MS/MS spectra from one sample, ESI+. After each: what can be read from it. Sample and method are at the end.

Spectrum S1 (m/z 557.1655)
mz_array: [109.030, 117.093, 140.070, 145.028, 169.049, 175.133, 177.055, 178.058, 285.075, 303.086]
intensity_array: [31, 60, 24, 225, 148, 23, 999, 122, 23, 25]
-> Peaks explained: 177.055 C10H9O3+, 169.049 C8H9O4+, 145.028 C9H5O2+. The ion is C28H29O12+. Likely class: Cinnamic acids and derivatives. Confidence 0.91. Elutes at 4.2 min.

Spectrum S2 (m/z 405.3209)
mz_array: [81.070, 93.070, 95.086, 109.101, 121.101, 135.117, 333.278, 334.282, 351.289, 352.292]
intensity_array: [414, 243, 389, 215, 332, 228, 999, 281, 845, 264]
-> Fragment formulas: 351.289 C22H39O3+, 333.278 C22H37O2+, 95.086 C7H11+, 81.070 C6H9+. Ion C22H45O6+, likely [M+H]+ of C22H44O6; structure open. Confidence 0.99. Elutes at 4.3 min.
Structure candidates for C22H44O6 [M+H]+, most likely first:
  CCCCCCCC(O)C(O)CCC(O)C(O)CCCCCCCCC(=O)O (in silico), p=7%
  3,5,10,14,15-pentahydroxy-12,16-dimethylicosan-2-one, CCCCC(C)C(O)C(O)CC(C)CC(O)CCCCC(O)CC(O)C(C)=O, p=7%
  9,10,12,13-tetrahydroxydocosanoic acid, CCCCCCCCCC(O)C(O)CC(O)C(O)CCCCCCCC(=O)O, p=7%
  other, p=79%

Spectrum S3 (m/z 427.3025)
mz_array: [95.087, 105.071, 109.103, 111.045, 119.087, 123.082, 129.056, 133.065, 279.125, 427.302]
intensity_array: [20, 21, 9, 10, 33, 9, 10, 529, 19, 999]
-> Ion C22H44NaO6+, likely [M+Na]+ of C22H44O6; structure open. Another ion of the same compound would help confirm this. Confidence 0.92. Elutes at 4.3 min.

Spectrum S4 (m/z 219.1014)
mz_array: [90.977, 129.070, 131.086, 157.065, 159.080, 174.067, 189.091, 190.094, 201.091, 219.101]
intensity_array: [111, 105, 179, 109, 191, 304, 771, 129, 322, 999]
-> Fragments: 201.091 C13H13O2+, 189.091 C12H13O2+, 159.080 C11H11O+, 131.086 C10H11+. The ion is C13H15O3+. Confidence 1.00. Elutes at 4.3 min.

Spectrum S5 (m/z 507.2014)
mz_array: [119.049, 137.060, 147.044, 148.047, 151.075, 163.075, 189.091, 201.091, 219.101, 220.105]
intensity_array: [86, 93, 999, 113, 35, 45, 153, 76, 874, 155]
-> Main product ions: 219.101 C13H15O3+, 189.091 C12H13O2+, 147.044 C9H7O2+, 137.060 C8H9O2+. C29H30O8, seen as [M+H]+. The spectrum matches Lariciresinol p-coumarate, COc1cc(CC2COC(c3ccc(O)c(OC)c3)C2COC(=O)C=Cc2ccc(O)cc2)ccc1O (MSI level 2). Stereochemistry is not determined. Elutes at 4.3 min.

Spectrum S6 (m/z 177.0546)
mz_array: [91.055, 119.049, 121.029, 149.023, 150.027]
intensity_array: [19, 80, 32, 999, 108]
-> Fragments: 149.023 C8H5O3+, 119.049 C8H7O+. The ion is C10H9O3+. Possibly formed in the source. Confidence 0.96. Elutes at 4.4 min.

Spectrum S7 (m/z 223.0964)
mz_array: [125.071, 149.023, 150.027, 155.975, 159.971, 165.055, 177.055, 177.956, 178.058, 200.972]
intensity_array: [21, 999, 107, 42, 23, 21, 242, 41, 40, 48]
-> Fragment formulas: 177.055 C10H9O3+, 149.023 C8H5O3+. [M+H]+ of C12H14O4: Diethyl phthalate, CCOC(=O)c1ccccc1C(=O)OCC. Confidence 0.92. Elutes at 4.4 min.
Structure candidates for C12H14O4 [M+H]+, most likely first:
  Diethyl phthalate, CCOC(=O)c1ccccc1C(=O)OCC, p=92%
  other, p=8%

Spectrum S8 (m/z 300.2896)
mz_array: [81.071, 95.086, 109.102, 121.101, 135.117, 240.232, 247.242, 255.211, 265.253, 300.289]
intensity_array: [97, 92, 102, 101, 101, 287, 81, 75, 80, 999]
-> Fragments: 240.232 C15H30NO+, 135.117 C10H15+, 109.102 C8H13+. The ion is C18H38NO2+. Confidence 1.00. Elutes at 4.4 min.

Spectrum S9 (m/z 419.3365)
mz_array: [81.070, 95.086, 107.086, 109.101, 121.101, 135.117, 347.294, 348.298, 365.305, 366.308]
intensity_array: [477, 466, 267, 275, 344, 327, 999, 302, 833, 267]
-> The ion is C23H47O6+. Another ion of the same compound would help confirm this. Confidence 0.90. Elutes at 4.5 min.

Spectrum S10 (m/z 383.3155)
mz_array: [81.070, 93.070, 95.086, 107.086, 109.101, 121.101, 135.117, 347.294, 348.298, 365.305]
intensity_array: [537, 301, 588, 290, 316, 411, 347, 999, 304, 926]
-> Fragments: 365.305 C23H41O3+, 347.294 C23H39O2+. Ion C23H43O4+, likely [M+H]+ of C23H42O4; structure open. Confidence 0.88. Elutes at 4.5 min.

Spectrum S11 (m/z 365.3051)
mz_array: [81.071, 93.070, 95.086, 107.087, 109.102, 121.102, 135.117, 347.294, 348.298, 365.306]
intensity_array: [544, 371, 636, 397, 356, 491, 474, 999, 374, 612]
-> Fragments: 347.294 C23H39O2+, 95.086 C7H11+, 81.071 C6H9+. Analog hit: FA 20:2 | [M+H]+ | delta +56.0262 | +C3H4O. Formula C23H40O3, [M+H]+. Treat the relationship as a lead only. Co-elutes with S9, which gives this ion as a fragment: possibly formed in the source. Elutes at 4.5 min.

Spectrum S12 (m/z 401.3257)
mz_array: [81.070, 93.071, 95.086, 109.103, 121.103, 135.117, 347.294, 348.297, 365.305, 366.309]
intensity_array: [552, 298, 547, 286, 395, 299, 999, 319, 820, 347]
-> Peaks explained: 365.305 C23H41O3+, 347.294 C23H39O2+. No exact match. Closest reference: 13,14-dihydro Prostaglandin F1-alpha, CCCCCC(O)CCC1C(O)CC(O)C1CCCCCCC(=O)O ([M+H]+ 359.2792), shifted by +42.0470 (+C3H6). Ion C23H45O5+, neutral C23H44O5. The scaffold is a hypothesis. Elutes at 4.5 min.

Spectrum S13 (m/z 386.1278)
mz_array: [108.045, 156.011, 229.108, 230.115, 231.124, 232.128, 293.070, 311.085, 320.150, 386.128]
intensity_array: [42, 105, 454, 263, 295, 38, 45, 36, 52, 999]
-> Assigned ions: 320.150 C18H18N5O+, 231.124 C12H15N4O+, 229.108 C12H13N4O+, 156.011 C6H6NO2S+. Ion C18H20N5O3S+, likely [M+H]+ of C18H19N5O3S; structure open. Confidence 0.97. Elutes at 4.5 min.
Structure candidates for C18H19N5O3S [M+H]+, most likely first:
  Nc1ccc(S(=O)(=O)Nc2nc3ccccc3nc2N2CCOCC2)cc1, p=11%
  other, p=89%

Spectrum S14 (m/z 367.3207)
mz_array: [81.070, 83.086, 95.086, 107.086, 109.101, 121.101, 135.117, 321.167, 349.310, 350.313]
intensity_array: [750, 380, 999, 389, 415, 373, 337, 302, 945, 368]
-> Fragments: 349.310 C23H41O2+, 95.086 C7H11+, 81.070 C6H9+. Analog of FA 20:2; mass difference +58.0419, +C3H6O. Likely C23H42O3, observed as [M+H]+. Treat the relationship as a lead only. Elutes at 4.7 min.

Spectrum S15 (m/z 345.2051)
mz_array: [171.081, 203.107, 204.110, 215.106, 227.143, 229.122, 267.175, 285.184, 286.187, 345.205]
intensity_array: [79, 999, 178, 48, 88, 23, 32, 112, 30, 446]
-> Fragment formulas: 285.184 C19H25O2+, 227.143 C16H19O+, 203.107 C13H15O2+, 171.081 C12H11O+. Ion C21H29O4+, likely [M+H]+ of C21H28O4; structure open. Confidence 0.96. Elutes at 4.7 min.
Structure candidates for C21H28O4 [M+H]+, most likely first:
  Methyl 15-hydroxy-7-oxodehydroabietate, COC(=O)C1(C)CCCC2(C)c3ccc(C(C)(C)O)cc3C(=O)CC12, p=38%
  COC(=O)C1(C)CCCC2(C)c3cc(OC)c(C(C)=O)cc3CCC12, p=27%
  COC(=O)C1(C)CCCC2(C)c3cc(O)c(C(C)C)cc3C(=O)CC12, p=5%
  other, p=30%

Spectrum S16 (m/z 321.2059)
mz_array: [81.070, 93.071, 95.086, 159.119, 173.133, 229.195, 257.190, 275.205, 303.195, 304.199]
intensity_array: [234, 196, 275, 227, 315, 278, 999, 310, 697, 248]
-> No annotation. Elutes at 4.8 min.

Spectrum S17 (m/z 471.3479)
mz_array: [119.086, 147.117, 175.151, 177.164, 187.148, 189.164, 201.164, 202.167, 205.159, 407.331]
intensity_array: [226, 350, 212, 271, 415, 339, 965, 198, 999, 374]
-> The ion is C30H47O4+. Confidence 1.00. Elutes at 4.8 min.
Structure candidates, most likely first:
  euscaphic acid, CC1CCC2(C(=O)O)CCC3(C)C(=CCC4C5(C)CC(O)C(O)C(C)(C)C5CCC43C)C2C1(C)O as [M+H-H2O]+, p=30%
  Goreishic acid I, CC1=C2C3=CCC4C5(C)CC(O)C(O)C(C)(C)C5CCC4(C)C3(C)CCC2(C(=O)O)CCC1C as [M+H]+, p=4%
  3-Oxopomolic acid, CC1CCC2(C(=O)O)CCC3(C)C(=CCC4C5(C)CCC(=O)C(C)(C)C5CCC43C)C2C1(C)O as [M+H]+, p=3%
  other, p=63%

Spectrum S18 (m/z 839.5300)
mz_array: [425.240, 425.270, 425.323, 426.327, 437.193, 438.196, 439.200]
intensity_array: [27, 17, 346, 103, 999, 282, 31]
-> No confident match or formula. Elutes at 4.9 min.

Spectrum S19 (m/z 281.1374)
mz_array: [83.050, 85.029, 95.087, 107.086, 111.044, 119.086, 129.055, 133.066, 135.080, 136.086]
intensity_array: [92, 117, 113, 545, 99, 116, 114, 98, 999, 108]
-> Peaks explained: 135.080 C9H11O+, 107.086 C8H11+. The ion is C15H21O5+. Confidence 0.99. Elutes at 4.9 min.
Structure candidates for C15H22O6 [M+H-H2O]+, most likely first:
  Cc1ccc(C2OC(CO)C(O)C(C(O)CO)O2)cc1C, p=9%
  Cc1ccc(C2OCC(O)C(C(O)C(O)CO)O2)c(C)c1, p=5%
  other, p=86%

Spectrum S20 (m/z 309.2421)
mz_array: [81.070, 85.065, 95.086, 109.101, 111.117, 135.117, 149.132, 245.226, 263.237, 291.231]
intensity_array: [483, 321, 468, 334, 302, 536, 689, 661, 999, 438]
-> Peaks explained: 263.237 C18H31O+, 245.226 C18H29+, 149.132 C11H17+. The ion is C19H33O3+. Confidence 1.00. Elutes at 4.9 min.

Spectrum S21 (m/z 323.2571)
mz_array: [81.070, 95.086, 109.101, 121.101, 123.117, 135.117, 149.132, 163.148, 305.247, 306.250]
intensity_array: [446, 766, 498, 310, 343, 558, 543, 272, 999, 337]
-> Ion C20H35O3+, likely [M+H]+ of C20H34O3; structure open. Confidence 0.78. Elutes at 4.9 min.

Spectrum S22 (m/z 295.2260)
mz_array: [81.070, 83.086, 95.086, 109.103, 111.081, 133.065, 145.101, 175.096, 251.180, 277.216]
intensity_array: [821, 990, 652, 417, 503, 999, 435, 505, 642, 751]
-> Fragments: 277.216 C18H29O2+, 133.065 C9H9O+, 111.081 C7H11O+, 95.086 C7H11+, 83.086 C6H11+, 81.070 C6H9+. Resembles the [M+H]+ spectrum of 8-[3-oxo-2-[(E)-pent-2-enyl]cyclopenten-1-yl]octanoic acid (CCC=CCC1=C(CCCCCCCC(=O)O)CCC1=O, m/z 293.2111); the precursor differs by +H2. Formula C18H30O3, [M+H]+. The link is tentative. Elutes at 5.0 min.

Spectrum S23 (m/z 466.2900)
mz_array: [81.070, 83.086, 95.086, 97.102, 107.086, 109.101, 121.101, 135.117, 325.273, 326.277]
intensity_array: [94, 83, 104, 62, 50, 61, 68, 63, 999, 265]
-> Fragment formulas: 325.273 C20H37O3+, 135.117 C10H15+, 97.102 C7H13+, 95.086 C7H11+, 83.086 C6H11+, 81.070 C6H9+. lysophosphatidylethanolamine; LPE 17:1; C22H44NO7P; [M+H]+. The chain is known only by its carbons and double bonds. Elutes at 5.0 min.

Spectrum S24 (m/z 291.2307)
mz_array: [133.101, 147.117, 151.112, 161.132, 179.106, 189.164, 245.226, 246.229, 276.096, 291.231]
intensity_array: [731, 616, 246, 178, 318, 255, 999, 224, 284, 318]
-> Fragments: 245.226 C18H29+, 189.164 C14H21+, 179.106 C11H15O2+, 151.112 C10H15O+, 147.117 C11H15+, 133.101 C10H13+. The ion is C19H31O2+. Confidence 0.96. Elutes at 5.0 min.

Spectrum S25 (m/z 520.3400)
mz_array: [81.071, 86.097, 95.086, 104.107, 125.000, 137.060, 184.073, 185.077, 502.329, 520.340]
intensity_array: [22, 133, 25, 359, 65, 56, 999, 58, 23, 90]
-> Fragment formulas: 184.073 C5H15NO4P+, 104.107 C5H14NO+, 86.097 C5H12N+. LPC 18:2, C26H50NO7P, [M+H]+; lysophosphatidylcholine by its class-specific fragments. Elutes at 5.0 min.

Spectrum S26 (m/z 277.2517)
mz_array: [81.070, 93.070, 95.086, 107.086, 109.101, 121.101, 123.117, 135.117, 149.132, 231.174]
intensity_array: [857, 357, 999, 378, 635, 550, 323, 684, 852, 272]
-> Assigned ions: 95.086 C7H11+, 81.070 C6H9+. The ion is C19H33O+. Confidence 1.00. Elutes at 5.1 min.
Structure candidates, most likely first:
  CCCCCC(O)C=CC=CCCCCCCCC(C)=O as [M+H-H2O]+ (in silico), p=12%
  5alpha-Androstan-3beta-ol, CC12CCCC1C1CCC3CC(O)CCC3(C)C1CC2 as [M+H]+, p=3%
  other, p=85%

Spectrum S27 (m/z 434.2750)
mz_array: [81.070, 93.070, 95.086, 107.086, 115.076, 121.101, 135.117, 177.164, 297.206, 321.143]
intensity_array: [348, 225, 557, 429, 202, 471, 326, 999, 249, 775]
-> Peaks explained: 297.206 C17H29O4+, 177.164 C13H21+, 135.117 C10H15+, 107.086 C8H11+, 95.086 C7H11+, 81.070 C6H9+. The ion is C21H40NO8+. Confidence 1.00. Elutes at 5.1 min.

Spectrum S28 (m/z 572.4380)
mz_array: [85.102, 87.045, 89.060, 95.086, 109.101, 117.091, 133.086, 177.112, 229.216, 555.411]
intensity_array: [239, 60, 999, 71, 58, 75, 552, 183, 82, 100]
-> Fragments: 177.112 C8H17O4+, 133.086 C6H13O3+, 89.060 C4H9O2+, 85.102 C6H13+. Ion C28H62NO10+, likely [M+NH4]+ of C28H58O10; structure open. Confidence 0.95. Elutes at 5.2 min.
Structure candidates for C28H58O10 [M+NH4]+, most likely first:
  CCCCCCCCCCOCCOCCOCCOCCOCCOCCOCCOCCOCCO, p=46%
  CC(C)CCCCCCCOCCOCCOCCOCCOCCOCCOCCOCCOCCO, p=5%
  other, p=49%

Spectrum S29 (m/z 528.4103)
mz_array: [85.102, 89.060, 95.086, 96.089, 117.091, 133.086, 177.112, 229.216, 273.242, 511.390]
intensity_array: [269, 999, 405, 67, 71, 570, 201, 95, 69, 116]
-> Ion C26H58NO9+, likely [M+NH4]+ of C26H54O9; structure open. Confidence 0.97. Elutes at 5.2 min.
Structure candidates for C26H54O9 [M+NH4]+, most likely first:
  CCCCCCCCCCOCCOCCOCCOCCOCCOCCOCCOCCO, p=46%
  CC(C)CCCCCCCOCCOCCOCCOCCOCCOCCOCCOCCO, p=5%
  other, p=49%

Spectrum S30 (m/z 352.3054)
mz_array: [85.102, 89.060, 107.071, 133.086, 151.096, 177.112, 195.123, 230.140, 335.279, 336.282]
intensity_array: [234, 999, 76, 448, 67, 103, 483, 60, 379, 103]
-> Peaks explained: 335.279 C18H39O5+, 195.123 C8H19O5+, 151.096 C6H15O4+, 107.071 C4H11O3+, 85.102 C6H13+. Ion C18H42NO5+, likely [M+NH4]+ of C18H38O5; structure open. Confidence 0.97. Elutes at 5.2 min.
Structure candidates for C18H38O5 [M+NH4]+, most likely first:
  2-[2-[2-(2-decoxyethoxy)ethoxy]ethoxy]ethanol, CCCCCCCCCCOCCOCCOCCOCCO, p=37%
  2-[2-[2-[2-(8-methylnonoxy)ethoxy]ethoxy]ethoxy]ethanol, CC(C)CCCCCCCOCCOCCOCCOCCO, p=5%
  other, p=58%

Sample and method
Study organism: Homo sapiens
Acquired on: Q Exactive
Preparation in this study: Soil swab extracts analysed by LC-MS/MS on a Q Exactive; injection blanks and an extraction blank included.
Sample metadata: treatment: corpse decomposition; time: 8 days since placement; health: post rupture; setting: pine forest; material: soil beneath corpse left hip
Title: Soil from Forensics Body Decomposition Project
Tags: Corpse, Swab, Decomposition
Accession: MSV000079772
